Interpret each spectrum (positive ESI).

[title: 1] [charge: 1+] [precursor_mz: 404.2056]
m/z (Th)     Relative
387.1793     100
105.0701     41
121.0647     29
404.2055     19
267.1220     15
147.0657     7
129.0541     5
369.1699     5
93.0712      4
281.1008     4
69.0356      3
C22H30NO6+; most likely C22H26O6 as [M+NH4]+. No structure assigned. (p = 0.99). RT 31 s.
Peaks:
105.0701: C8H9+
121.0647: C8H9O+
129.0541: C6H9O3+
147.0657: C6H11O4+
267.1220: C14H19O5+
369.1699: C22H25O5+ (H2O + NH3 lost)
387.1793: C22H27O6+ (NH3 lost)
404.2055: C22H30NO6+ precursor
Ranked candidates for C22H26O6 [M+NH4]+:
0.47 Cc1ccc(C2OC3COC(c4ccc(C)cc4)OC3C(C(O)CO)O2)cc1
0.06 Cc1cccc(C2OC3COC(c4cccc(C)c4)OC3C(C(O)CO)O2)c1
0.05 Cc1ccccc1C1OC2COC(c3ccccc3C)OC2C(C(O)CO)O1
0.04 Cc1ccc(C2OCC(C3OC(c4ccc(C)cc4)OC3C(O)CO)O2)cc1
0.38 something else

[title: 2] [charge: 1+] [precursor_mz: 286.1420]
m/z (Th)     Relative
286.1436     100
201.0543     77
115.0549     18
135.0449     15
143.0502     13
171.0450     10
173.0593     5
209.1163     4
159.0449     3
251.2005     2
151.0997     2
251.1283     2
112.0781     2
Piperine, C17H19NO3, [M+H]+, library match (level 2). SMILES O=C(C=CC=Cc1ccc2c(c1)OCO2)N1CCCCC1. Compound class: Alkaloids and derivatives. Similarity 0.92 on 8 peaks. RT 38 s.
Peaks:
115.0549: C9H7+
135.0449: C8H7O2+
143.0502: C10H7O+
159.0449: C10H7O2+
171.0450: C11H7O2+
173.0593: C11H9O2+ from *C=CC=Cc1ccc2c(c1)OCO2
201.0543: C12H9O3+ from *C(=O)C=CC=Cc1ccc2c(c1)OCO2
286.1436: C17H20NO3+ precursor

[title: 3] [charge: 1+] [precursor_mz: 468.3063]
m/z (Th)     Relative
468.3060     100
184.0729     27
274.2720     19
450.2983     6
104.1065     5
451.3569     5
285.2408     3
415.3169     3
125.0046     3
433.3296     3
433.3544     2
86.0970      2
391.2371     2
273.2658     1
Lipid: LPC 14:0 (C22H46NO7P, [M+H]+). The spectrum gives chain length, not branching or attachment site. RT 70 s.
Peaks:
86.0970: C5H12N+
104.1065: C5H14NO+
184.0729: C5H15NO4P+
285.2408: C17H33O3+
450.2983: C22H45NO6P+ (H2O lost)
468.3060: C22H47NO7P+ precursor

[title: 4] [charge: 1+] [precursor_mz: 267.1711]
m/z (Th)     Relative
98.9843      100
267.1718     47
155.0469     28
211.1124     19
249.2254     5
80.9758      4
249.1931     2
[M+H]+ of C12H27O4P: Tributyl phosphate, CCCCOP(=O)(OCCCC)OCCCC. Likely class: Organic phosphoric acids and derivatives. (p = 0.92). RT 72 s.
Peaks:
98.9843: H4O4P+
155.0469: C4H12O4P+
267.1718: C12H28O4P+ precursor
Ranked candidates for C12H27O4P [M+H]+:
0.92 Tributyl phosphate, CCCCOP(=O)(OCCCC)OCCCC
0.08 something else

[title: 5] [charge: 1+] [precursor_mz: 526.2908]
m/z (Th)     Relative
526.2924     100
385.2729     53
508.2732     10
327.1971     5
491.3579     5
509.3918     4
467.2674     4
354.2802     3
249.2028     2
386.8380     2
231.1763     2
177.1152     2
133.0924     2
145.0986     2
Lipid: LPE 22:6 (C27H44NO7P, [M+H]+). RT 77 s.
Peaks:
327.1971: C21H27O3+
354.2802: C24H36NO+
526.2924: C27H45NO7P+ precursor

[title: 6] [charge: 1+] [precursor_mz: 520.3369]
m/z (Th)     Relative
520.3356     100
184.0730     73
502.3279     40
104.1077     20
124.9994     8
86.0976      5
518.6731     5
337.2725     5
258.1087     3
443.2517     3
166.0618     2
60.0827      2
Level 3: LPC 18:2 | C26H50NO7P | [M+H]+. Double-bond position and branching are not determined. RT 82 s.
Peaks:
86.0976: C5H12N+
104.1077: C5H14NO+
124.9994: C2H6O4P+
184.0730: C5H15NO4P+
258.1087: C8H21NO6P+
337.2725: C21H37O3+
502.3279: C26H49NO6P+ (H2O lost)
520.3356: C26H51NO7P+ precursor

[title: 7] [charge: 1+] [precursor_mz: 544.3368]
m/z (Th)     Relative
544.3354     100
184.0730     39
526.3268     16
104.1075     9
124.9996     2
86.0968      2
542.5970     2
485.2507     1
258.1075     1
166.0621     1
Level 3: LPC 20:4 | C28H50NO7P | [M+H]+. RT 82 s.
Peaks:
86.0968: C5H12N+
104.1075: C5H14NO+
124.9996: C2H6O4P+
184.0730: C5H15NO4P+
526.3268: C28H49NO6P+ (H2O lost)
544.3354: C28H51NO7P+ precursor

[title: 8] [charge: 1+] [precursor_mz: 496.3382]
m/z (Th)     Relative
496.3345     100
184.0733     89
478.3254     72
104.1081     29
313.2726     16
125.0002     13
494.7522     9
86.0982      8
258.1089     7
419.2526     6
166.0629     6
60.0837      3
Fragments are those of a lysophosphatidylcholine. Mass fits LPC 16:0, C24H50NO7P, as [M+H]+. RT 100 s.
Peaks:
104.1081: C5H14NO+
125.0002: C2H6O4P+
166.0629: C5H13NO3P+
184.0733: C5H15NO4P+
258.1089: C8H21NO6P+
313.2726: C19H37O3+

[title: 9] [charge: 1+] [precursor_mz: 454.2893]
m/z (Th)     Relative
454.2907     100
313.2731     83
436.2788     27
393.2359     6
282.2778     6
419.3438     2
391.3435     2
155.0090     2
LPE 16:0, C21H44NO7P, [M+H]+; lysophosphatidylethanolamine by its class-specific fragments. RT 106 s.
Peaks:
282.2778: C18H36NO+
313.2731: C19H37O3+
454.2907: C21H45NO7P+ precursor

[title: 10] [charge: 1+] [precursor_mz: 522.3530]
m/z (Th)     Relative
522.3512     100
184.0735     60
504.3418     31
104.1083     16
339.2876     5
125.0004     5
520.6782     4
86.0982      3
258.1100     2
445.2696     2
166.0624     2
Fragments are those of a lysophosphatidylcholine. Mass fits LPC 18:1, C26H52NO7P, as [M+H]+. The chain is known only by its carbons and double bonds. RT 111 s.
Peaks:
125.0004: C2H6O4P+
184.0735: C5H15NO4P+
339.2876: C21H39O3+
522.3512: C26H53NO7P+ precursor

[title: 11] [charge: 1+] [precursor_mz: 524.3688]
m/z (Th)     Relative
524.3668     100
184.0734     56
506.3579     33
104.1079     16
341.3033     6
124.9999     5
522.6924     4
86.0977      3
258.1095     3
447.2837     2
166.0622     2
Level 3: LPC 18:0 | C26H54NO7P | [M+H]+. RT 144 s.
Peaks:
104.1079: C5H14NO+
124.9999: C2H6O4P+
184.0734: C5H15NO4P+
258.1095: C8H21NO6P+
341.3033: C21H41O3+
506.3579: C26H53NO6P+ (H2O lost)
524.3668: C26H55NO7P+ precursor

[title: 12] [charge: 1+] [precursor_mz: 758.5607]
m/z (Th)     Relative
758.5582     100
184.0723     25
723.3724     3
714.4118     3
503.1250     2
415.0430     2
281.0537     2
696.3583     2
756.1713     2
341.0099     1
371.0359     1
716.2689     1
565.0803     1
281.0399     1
Fragments are those of a phosphatidylcholine. Mass fits PC 34:2, C42H80NO8P, as [M+H]+. Only the total of carbons and double bonds is known. RT 174 s.
Peaks:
184.0723: C9H12O4+•

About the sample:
Source: Homo sapiens
Material: fasted plasma
Method: positive mode QTOF
Clinical group: healthy control
Dataset: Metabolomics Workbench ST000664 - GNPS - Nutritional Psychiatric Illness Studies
